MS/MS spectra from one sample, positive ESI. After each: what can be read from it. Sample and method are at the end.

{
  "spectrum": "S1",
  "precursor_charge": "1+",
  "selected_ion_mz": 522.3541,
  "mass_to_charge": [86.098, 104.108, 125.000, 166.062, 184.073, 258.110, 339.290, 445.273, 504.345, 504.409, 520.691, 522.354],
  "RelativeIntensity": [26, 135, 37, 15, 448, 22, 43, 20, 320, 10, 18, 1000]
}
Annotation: Level 3: LPC 18:1 | C26H52NO7P | [M+H]+. Elutes at 112 s.
Peak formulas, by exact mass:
  86.098 C5H12N+
  104.108 C5H14NO+
  125.000 C2H6O4P+
  184.073 C5H15NO4P+
  258.110 C8H21NO6P+
  339.290 C21H39O3+ loss of C5H14NO4P
  445.273 C23H42O6P+ loss of C3H11NO
  504.345 C26H51NO6P+ loss of H2O
  522.354 C26H53NO7P+ precursor

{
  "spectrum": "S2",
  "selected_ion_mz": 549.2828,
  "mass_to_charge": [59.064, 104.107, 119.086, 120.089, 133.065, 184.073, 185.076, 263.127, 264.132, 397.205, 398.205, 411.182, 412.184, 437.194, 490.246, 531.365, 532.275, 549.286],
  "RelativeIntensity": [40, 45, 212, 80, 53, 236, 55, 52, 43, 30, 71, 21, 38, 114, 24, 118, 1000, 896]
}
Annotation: Not annotated. Elutes at 116 s.

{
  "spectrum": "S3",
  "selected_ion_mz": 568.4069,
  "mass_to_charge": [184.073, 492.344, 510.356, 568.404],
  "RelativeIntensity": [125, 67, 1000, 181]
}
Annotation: Unassigned. Elutes at 123 s.

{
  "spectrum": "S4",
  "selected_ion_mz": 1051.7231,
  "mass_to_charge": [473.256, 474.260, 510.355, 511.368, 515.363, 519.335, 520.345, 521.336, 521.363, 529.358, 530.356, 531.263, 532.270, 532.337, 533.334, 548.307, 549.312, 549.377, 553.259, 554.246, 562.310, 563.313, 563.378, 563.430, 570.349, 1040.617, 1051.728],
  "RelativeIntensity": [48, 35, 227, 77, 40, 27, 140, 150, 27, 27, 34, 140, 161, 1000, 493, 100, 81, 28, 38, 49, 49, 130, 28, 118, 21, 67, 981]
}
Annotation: No confident match or formula. Elutes at 125 s.

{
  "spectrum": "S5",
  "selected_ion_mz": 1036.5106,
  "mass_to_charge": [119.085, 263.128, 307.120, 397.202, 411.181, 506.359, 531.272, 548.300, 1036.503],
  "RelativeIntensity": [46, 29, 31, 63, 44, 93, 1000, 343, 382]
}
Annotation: No confident match or formula. Elutes at 129 s.

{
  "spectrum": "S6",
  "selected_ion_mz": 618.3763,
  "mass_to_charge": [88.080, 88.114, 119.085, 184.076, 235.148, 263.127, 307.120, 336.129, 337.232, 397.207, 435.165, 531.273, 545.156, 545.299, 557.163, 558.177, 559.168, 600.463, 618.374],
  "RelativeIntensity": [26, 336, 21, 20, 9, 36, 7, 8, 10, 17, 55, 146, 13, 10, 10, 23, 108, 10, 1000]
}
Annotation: Unknown. Elutes at 179 s.

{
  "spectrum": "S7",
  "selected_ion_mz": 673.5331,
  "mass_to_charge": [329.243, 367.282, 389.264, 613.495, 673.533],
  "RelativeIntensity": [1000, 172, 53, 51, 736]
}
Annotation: No confident match or formula. Elutes at 187 s.

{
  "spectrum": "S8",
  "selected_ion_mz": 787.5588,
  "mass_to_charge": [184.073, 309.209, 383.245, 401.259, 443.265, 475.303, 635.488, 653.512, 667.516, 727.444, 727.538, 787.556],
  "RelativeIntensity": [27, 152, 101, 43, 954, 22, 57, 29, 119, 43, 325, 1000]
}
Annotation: Unknown. Elutes at 190 s.

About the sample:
Source: Homo sapiens
Material: postmortem serum
Clinical group: Sudden Infant Death Syndrome
Method: positive mode
Dataset: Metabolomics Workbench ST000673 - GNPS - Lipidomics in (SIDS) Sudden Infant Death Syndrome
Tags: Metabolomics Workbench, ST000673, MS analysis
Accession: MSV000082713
